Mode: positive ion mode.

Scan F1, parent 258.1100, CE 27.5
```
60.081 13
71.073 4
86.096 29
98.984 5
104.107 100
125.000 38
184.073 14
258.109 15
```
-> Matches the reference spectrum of Glycero-3-phosphocholine. Formula C8H20NO6P, ion [M+H]+, structure C[N+](C)(C)CCOP(=O)([O-])OCC(O)CO.
Peak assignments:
- m/z 60.081 C3H10N+ (loss of C5H11O6P)
- m/z 86.096 C5H12N+ (loss of C3H9O6P)
- m/z 98.984 H4O4P+ (loss of C8H17NO2)
- m/z 104.107 C5H14NO+ (loss of C3H7O5P)
- m/z 125.000 C2H6O4P+ (loss of C6H15NO2)
- m/z 184.073 C5H15NO4P+ (loss of C3H6O2)
- m/z 258.109 C8H21NO6P+ precursor

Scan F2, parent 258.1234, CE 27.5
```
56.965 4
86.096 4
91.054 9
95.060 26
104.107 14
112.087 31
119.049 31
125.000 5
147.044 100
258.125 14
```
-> Ion C14H16N3O2+, likely [M+H]+ of C14H15N3O2; structure open.
Peak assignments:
- m/z 91.054 C7H7+ (loss of C7H9N3O2)
- m/z 95.060 C5H7N2+ (loss of C9H9NO2)
- m/z 112.087 C5H10N3+ (loss of C9H6O2)
- m/z 119.049 C8H7O+ (loss of C6H9N3O)
- m/z 147.044 C9H7O2+ (loss of C5H9N3)
- m/z 258.125 C14H16N3O2+ precursor

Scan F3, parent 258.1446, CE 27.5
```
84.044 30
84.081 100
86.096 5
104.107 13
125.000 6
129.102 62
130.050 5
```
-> Ion C11H20N3O4+, likely [M+H]+ of C11H19N3O4; structure open.
Peak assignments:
- m/z 84.044 C4H6NO+ (loss of C7H14N2O3)
- m/z 84.081 C5H10N+ (loss of C6H10N2O4)
- m/z 86.096 C5H12N+ (loss of C6H8N2O4)
- m/z 104.107 C5H14NO+ (loss of C6H6N2O3)
- m/z 129.102 C6H13N2O+ (loss of C5H7NO3)
- m/z 130.050 C5H8NO3+ (loss of C6H12N2O)
Ranked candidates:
- NC(CCC(=O)NC1CCCCNC1=O)C(=O)O as [M+H]+ (in silico) 0.15
- gamma-Glutamyllysine, NCCCCC(NC(=O)CCC(N)C(=O)O)C(=O)O as [M+H-H2O]+ 0.04
- 4-amino-5-oxo-5-[(2-oxoazepan-3-yl)amino]pentanoic acid, NC(CCC(=O)O)C(=O)NC1CCCCNC1=O as [M+H]+ 0.03
- something else 0.78

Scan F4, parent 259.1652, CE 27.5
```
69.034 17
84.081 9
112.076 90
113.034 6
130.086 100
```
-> Composition C12H23N2O4+; not identified further.
Peak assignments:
- m/z 69.034 C4H5O+ (loss of C8H18N2O3)
- m/z 84.081 C5H10N+ (loss of C7H13NO4)
- m/z 112.076 C6H10NO+ (loss of C6H13NO3)
- m/z 113.034 C4H5N2O2+ (loss of C8H18O2)
- m/z 130.086 C6H12NO2+ (loss of C6H11NO2)

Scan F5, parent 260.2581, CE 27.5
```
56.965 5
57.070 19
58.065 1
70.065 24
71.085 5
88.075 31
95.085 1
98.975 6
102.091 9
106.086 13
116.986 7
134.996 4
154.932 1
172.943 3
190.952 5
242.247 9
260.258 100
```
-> Composition C15H34NO2+; not identified further. Likely class: Fatty Acyls.
Peak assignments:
- m/z 57.070 C4H9+
- m/z 71.085 C5H11+ (loss of C10H23NO2)
- m/z 242.247 C15H32NO+ (loss of H2O)
- m/z 260.258 C15H34NO2+ precursor

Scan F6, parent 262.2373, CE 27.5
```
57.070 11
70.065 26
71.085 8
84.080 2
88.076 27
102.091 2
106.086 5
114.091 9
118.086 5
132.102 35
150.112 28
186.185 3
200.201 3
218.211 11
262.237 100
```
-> Composition C14H32NO3+; not identified further.
Peak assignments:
- m/z 57.070 C4H9+
- m/z 70.065 C4H8N+ (loss of C10H24O3)
- m/z 71.085 C5H11+ (loss of C9H21NO3)
- m/z 84.080 C5H10N+ (loss of C9H22O3)
- m/z 88.076 C4H10NO+ (loss of C10H22O2)
- m/z 102.091 C5H12NO+ (loss of C9H20O2)
- m/z 106.086 C4H12NO2+ (loss of C10H20O)
- m/z 114.091 C6H12NO+ (loss of C8H20O2)
- m/z 118.086 C5H12NO2+ (loss of C9H20O)
- m/z 132.102 C6H14NO2+ (loss of C8H18O)
- m/z 150.112 C6H16NO3+ (loss of C8H16)
- m/z 186.185 C11H24NO+ (loss of C3H8O2)
- m/z 200.201 C12H26NO+ (loss of C2H6O2)
- m/z 218.211 C12H28NO2+ (loss of C2H4O)
- m/z 262.237 C14H32NO3+ precursor

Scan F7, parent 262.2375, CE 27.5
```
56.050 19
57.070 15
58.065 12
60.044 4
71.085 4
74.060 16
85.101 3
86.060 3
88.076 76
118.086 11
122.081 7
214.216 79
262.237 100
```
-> Composition C14H32NO3+; not identified further.
Peak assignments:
- m/z 56.050 C3H6N+
- m/z 57.070 C4H9+
- m/z 58.065 C3H8N+
- m/z 60.044 C2H6NO+
- m/z 71.085 C5H11+ (loss of C9H21NO3)
- m/z 74.060 C3H8NO+ (loss of C11H24O2)
- m/z 88.076 C4H10NO+ (loss of C10H22O2)
- m/z 118.086 C5H12NO2+ (loss of C9H20O)
- m/z 122.081 C4H12NO3+ (loss of C10H20)
- m/z 214.216 C13H28NO+ (loss of CH4O2)
- m/z 262.237 C14H32NO3+ precursor

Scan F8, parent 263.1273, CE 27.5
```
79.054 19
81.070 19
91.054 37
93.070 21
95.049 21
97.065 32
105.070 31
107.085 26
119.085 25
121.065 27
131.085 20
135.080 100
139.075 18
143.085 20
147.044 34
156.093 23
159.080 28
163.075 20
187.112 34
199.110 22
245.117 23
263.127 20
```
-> Composition C15H19O4+; not identified further.
Peak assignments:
- m/z 79.054 C6H7+ (loss of C9H12O4)
- m/z 81.070 C6H9+ (loss of C9H10O4)
- m/z 91.054 C7H7+ (loss of C8H12O4)
- m/z 93.070 C7H9+ (loss of C8H10O4)
- m/z 95.049 C6H7O+ (loss of C9H12O3)
- m/z 97.065 C6H9O+ (loss of C9H10O3)
- m/z 105.070 C8H9+ (loss of C7H10O4)
- m/z 107.085 C8H11+ (loss of C7H8O4)
- m/z 119.085 C9H11+ (loss of C6H8O4)
- m/z 121.065 C8H9O+ (loss of C7H10O3)
- m/z 131.085 C10H11+ (loss of C5H8O4)
- m/z 135.080 C9H11O+ (loss of C6H8O3)
- m/z 139.075 C8H11O2+ (loss of C7H8O2)
- m/z 143.085 C11H11+ (loss of C4H8O4)
- m/z 147.044 C9H7O2+ (loss of C6H12O2)
- m/z 156.093 C12H12+•
- m/z 159.080 C11H11O+ (loss of C4H8O3)
- m/z 163.075 C10H11O2+ (loss of C5H8O2)
- m/z 187.112 C13H15O+ (loss of C2H4O3)
- m/z 245.117 C15H17O3+ (loss of H2O)
- m/z 263.127 C15H19O4+ precursor

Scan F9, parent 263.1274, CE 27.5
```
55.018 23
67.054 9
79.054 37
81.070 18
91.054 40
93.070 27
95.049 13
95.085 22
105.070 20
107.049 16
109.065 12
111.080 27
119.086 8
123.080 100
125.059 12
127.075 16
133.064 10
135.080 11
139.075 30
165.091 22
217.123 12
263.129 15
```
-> Composition C15H19O4+; not identified further.
Peak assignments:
- m/z 55.018 C3H3O+
- m/z 67.054 C5H7+ (loss of C10H12O4)
- m/z 79.054 C6H7+ (loss of C9H12O4)
- m/z 81.070 C6H9+ (loss of C9H10O4)
- m/z 91.054 C7H7+ (loss of C8H12O4)
- m/z 93.070 C7H9+ (loss of C8H10O4)
- m/z 95.049 C6H7O+ (loss of C9H12O3)
- m/z 95.085 C7H11+ (loss of C8H8O4)
- m/z 105.070 C8H9+ (loss of C7H10O4)
- m/z 107.049 C7H7O+ (loss of C8H12O3)
- m/z 109.065 C7H9O+ (loss of C8H10O3)
- m/z 111.080 C7H11O+ (loss of C8H8O3)
- m/z 119.086 C9H11+ (loss of C6H8O4)
- m/z 123.080 C8H11O+ (loss of C7H8O3)
- m/z 125.059 C7H9O2+ (loss of C8H10O2)
- m/z 127.075 C7H11O2+ (loss of C8H8O2)
- m/z 133.064 C9H9O+ (loss of C6H10O3)
- m/z 135.080 C9H11O+ (loss of C6H8O3)
- m/z 139.075 C8H11O2+ (loss of C7H8O2)
- m/z 165.091 C10H13O2+ (loss of C5H6O2)
- m/z 217.123 C14H17O2+ (loss of CH2O2)
- m/z 263.129 C15H19O4+ precursor

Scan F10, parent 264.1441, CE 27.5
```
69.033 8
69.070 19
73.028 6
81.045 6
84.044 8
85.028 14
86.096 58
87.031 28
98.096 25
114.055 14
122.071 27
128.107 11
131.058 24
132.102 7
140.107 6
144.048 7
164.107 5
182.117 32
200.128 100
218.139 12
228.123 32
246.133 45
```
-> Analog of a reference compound (CC(C)(C)C(N)C(=O)OCC(=O)C(O)C(O)C(O)CO); mass difference -30.0106, -CH2O. (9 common, 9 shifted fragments) Ion C11H22NO6+, neutral C11H21NO6. Treat the relationship as a lead only.
Peak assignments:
- m/z 69.070 C5H9+ (loss of C6H13NO6)
- m/z 85.028 C4H5O2+ (loss of C7H17NO4)
- m/z 86.096 C5H12N+ (loss of C6H10O6)
- m/z 98.096 C6H12N+ (loss of C5H10O6)
- m/z 128.107 C7H14NO+ (loss of C4H8O5)
- m/z 132.102 C6H14NO2+ (loss of C5H8O4)
- m/z 140.107 C8H14NO+ (loss of C3H8O5)
- m/z 164.107 C10H14NO+ (loss of CH8O5)
- m/z 182.117 C10H16NO2+ (loss of CH6O4)
- m/z 200.128 C10H18NO3+ (loss of CH2O2 + H2O)
- m/z 218.139 C10H20NO4+ (loss of CH2O2)
- m/z 228.123 C11H18NO4+ (loss of 2 H2O)
- m/z 246.133 C11H20NO5+ (loss of H2O)

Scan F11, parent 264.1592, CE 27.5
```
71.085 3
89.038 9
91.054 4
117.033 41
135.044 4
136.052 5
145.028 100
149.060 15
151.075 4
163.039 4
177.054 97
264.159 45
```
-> Composition C15H22NO3+; not identified further.
Peak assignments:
- m/z 89.038 C7H5+ (loss of C8H17NO3)
- m/z 91.054 C7H7+ (loss of C8H15NO3)
- m/z 117.033 C8H5O+ (loss of C7H17NO2)
- m/z 145.028 C9H5O2+ (loss of C6H17NO)
- m/z 149.060 C9H9O2+ (loss of C6H13NO)
- m/z 151.075 C9H11O2+ (loss of C6H11NO)
- m/z 177.054 C10H9O3+ (loss of C5H13N)
- m/z 264.159 C15H22NO3+ precursor

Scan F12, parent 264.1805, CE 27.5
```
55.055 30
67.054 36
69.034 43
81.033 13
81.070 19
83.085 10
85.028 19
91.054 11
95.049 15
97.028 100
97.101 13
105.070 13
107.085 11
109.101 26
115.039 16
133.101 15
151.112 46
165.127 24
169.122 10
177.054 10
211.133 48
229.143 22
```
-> Tentative composition C12H26NO5+.
Peak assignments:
- m/z 55.055 C4H7+
- m/z 67.054 C5H7+ (loss of C7H19NO5)
- m/z 69.034 C4H5O+ (loss of C8H21NO4)
- m/z 81.033 C5H5O+ (loss of C7H21NO4)
- m/z 81.070 C6H9+ (loss of C6H17NO5)
- m/z 83.085 C6H11+ (loss of C6H15NO5)
- m/z 85.028 C4H5O2+ (loss of C8H21NO3)
- m/z 91.054 C7H7+ (loss of C5H19NO5)
- m/z 95.049 C6H7O+ (loss of C6H19NO4)
- m/z 97.028 C5H5O2+ (loss of C7H21NO3)
- m/z 97.101 C7H13+ (loss of C5H13NO5)
- m/z 105.070 C8H9+ (loss of C4H17NO5)
- m/z 107.085 C8H11+ (loss of C4H15NO5)
- m/z 109.101 C8H13+ (loss of C4H13NO5)
- m/z 115.039 C5H7O3+ (loss of C7H19NO2)
- m/z 133.101 C10H13+ (loss of C2H13NO5)
- m/z 151.112 C10H15O+ (loss of C2H11NO4)
- m/z 165.127 C11H17O+ (loss of CH9NO4)
- m/z 169.122 C10H17O2+ (loss of C2H9NO3)
- m/z 211.133 C12H19O3+ (loss of 2 H2O + NH3)
- m/z 229.143 C12H21O4+ (loss of H2O + NH3)

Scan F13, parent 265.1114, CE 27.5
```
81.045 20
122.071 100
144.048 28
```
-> Putatively Thiamine (C12H17N4OS, [M]+): N=c1[nH]c(C)ncc1C[n+]1csc(CCO)c1C.
Peak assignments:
- m/z 81.045 C4H5N2+ (loss of C8H12N2OS)
- m/z 122.071 C6H8N3+ from *Cc1cnc(C)[nH]c1=N
- m/z 144.048 C6H10NOS+ (loss of C6H7N3)

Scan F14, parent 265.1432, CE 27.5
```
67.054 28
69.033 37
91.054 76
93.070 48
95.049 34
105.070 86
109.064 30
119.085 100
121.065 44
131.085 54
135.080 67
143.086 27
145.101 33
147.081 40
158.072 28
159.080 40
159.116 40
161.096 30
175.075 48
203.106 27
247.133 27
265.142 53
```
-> Composition C15H21O4+; not identified further.
Peak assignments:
- m/z 67.054 C5H7+ (loss of C10H14O4)
- m/z 69.033 C4H5O+ (loss of C11H16O3)
- m/z 91.054 C7H7+ (loss of C8H14O4)
- m/z 93.070 C7H9+ (loss of C8H12O4)
- m/z 95.049 C6H7O+ (loss of C9H14O3)
- m/z 105.070 C8H9+ (loss of C7H12O4)
- m/z 109.064 C7H9O+ (loss of C8H12O3)
- m/z 119.085 C9H11+ (loss of C6H10O4)
- m/z 121.065 C8H9O+ (loss of C7H12O3)
- m/z 131.085 C10H11+ (loss of C5H10O4)
- m/z 135.080 C9H11O+ (loss of C6H10O3)
- m/z 143.086 C11H11+ (loss of C4H10O4)
- m/z 145.101 C11H13+ (loss of C4H8O4)
- m/z 147.081 C10H11O+ (loss of C5H10O3)
- m/z 158.072 C11H10O+•
- m/z 159.080 C11H11O+ (loss of C4H10O3)
- m/z 159.116 C12H15+ (loss of C3H6O4)
- m/z 161.096 C11H13O+ (loss of C4H8O3)
- m/z 175.075 C11H11O2+ (loss of C4H10O2)
- m/z 203.106 C13H15O2+ (loss of C2H6O2)
- m/z 247.133 C15H19O3+ (loss of H2O)
- m/z 265.142 C15H21O4+ precursor

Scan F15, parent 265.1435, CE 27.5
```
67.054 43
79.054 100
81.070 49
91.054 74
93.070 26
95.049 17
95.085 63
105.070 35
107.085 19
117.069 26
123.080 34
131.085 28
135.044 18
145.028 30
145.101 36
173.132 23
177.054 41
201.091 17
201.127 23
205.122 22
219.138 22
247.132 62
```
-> Composition C15H21O4+; not identified further.
Peak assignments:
- m/z 67.054 C5H7+ (loss of C10H14O4)
- m/z 79.054 C6H7+ (loss of C9H14O4)
- m/z 81.070 C6H9+ (loss of C9H12O4)
- m/z 91.054 C7H7+ (loss of C8H14O4)
- m/z 93.070 C7H9+ (loss of C8H12O4)
- m/z 95.049 C6H7O+ (loss of C9H14O3)
- m/z 95.085 C7H11+ (loss of C8H10O4)
- m/z 105.070 C8H9+ (loss of C7H12O4)
- m/z 107.085 C8H11+ (loss of C7H10O4)
- m/z 117.069 C9H9+ (loss of C6H12O4)
- m/z 123.080 C8H11O+ (loss of C7H10O3)
- m/z 131.085 C10H11+ (loss of C5H10O4)
- m/z 135.044 C8H7O2+ (loss of C7H14O2)
- m/z 145.028 C9H5O2+ (loss of C6H16O2)
- m/z 145.101 C11H13+ (loss of C4H8O4)
- m/z 173.132 C13H17+ (loss of C2H4O4)
- m/z 177.054 C10H9O3+ (loss of C5H12O)
- m/z 201.091 C13H13O2+ (loss of C2H8O2)
- m/z 201.127 C14H17O+ (loss of CH2O2 + H2O)
- m/z 205.122 C13H17O2+ (loss of C2H4O2)
- m/z 219.138 C14H19O2+ (loss of CH2O2)
- m/z 247.132 C15H19O3+ (loss of H2O)

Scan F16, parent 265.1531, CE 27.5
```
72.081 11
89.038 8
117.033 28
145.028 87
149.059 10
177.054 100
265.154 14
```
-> Best structure, with high confidence: Feruloylputrescine, COc1cc(C=CC(=O)NCCCCN)ccc1O (C14H20N2O3, [M+H]+). Likely class: Cinnamic acids and derivatives.
Peak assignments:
- m/z 72.081 C4H10N+ from *CCCCN
- m/z 89.038 C7H5+ (loss of C7H16N2O3)
- m/z 117.033 C8H5O+ (loss of C6H16N2O2)
- m/z 145.028 C9H5O2+ (loss of C5H16N2O)
- m/z 149.059 C9H9O2+ from *C=Cc1ccc(O)c(OC)c1
- m/z 177.054 C10H9O3+ feruloyl acylium
- m/z 265.154 C14H21N2O3+ precursor
Ranked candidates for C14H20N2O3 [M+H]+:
- Feruloylputrescine, COc1cc(C=CC(=O)NCCCCN)ccc1O 0.95
- something else 0.05

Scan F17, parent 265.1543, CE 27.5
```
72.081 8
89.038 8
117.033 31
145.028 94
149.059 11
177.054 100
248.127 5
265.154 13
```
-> Neutral formula C14H20N2O3 ([M+H]+); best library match Feruloylputrescine, SMILES NCCCCNC(=O)C=Cc1ccc(O)c(OC)c1.
Peak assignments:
- m/z 72.081 C4H10N+ from *CCCCN
- m/z 89.038 C7H5+ (loss of C7H16N2O3)
- m/z 117.033 C8H5O+ (loss of C6H16N2O2)
- m/z 145.028 C9H5O2+ (loss of C5H16N2O)
- m/z 149.059 C9H9O2+ from *C=Cc1ccc(O)c(OC)c1
- m/z 177.054 C10H9O3+ feruloyl acylium
- m/z 248.127 C14H18NO3+ (loss of NH3)
- m/z 265.154 C14H21N2O3+ precursor

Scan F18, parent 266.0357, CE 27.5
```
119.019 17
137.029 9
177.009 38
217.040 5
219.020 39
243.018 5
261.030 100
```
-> Unknown.

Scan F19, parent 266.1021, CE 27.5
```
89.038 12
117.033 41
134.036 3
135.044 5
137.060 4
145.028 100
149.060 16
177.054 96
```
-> Composition C13H16NO5+; not identified further.
Peak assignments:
- m/z 89.038 C7H5+ (loss of C6H11NO5)
- m/z 117.033 C8H5O+ (loss of C5H11NO4)
- m/z 135.044 C8H7O2+ (loss of C5H9NO3)
- m/z 145.028 C9H5O2+ (loss of C4H11NO3)
- m/z 149.060 C9H9O2+ (loss of C4H7NO3)
- m/z 177.054 C10H9O3+ (loss of C3H7NO2)

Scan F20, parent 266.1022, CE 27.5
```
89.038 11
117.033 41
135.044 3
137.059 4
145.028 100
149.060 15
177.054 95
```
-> Composition C13H16NO5+; not identified further.
Peak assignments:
- m/z 89.038 C7H5+ (loss of C6H11NO5)
- m/z 117.033 C8H5O+ (loss of C5H11NO4)
- m/z 137.059 C8H9O2+ (loss of C5H7NO3)
- m/z 145.028 C9H5O2+ (loss of C4H11NO3)
- m/z 149.060 C9H9O2+ (loss of C4H7NO3)
- m/z 177.054 C10H9O3+ (loss of C3H7NO2)

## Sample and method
Source given for the study: Zea mays
MS platform: Q Exactive
Data set: Reference metabolome of Zea mays, several tissues, redundant spectra removed
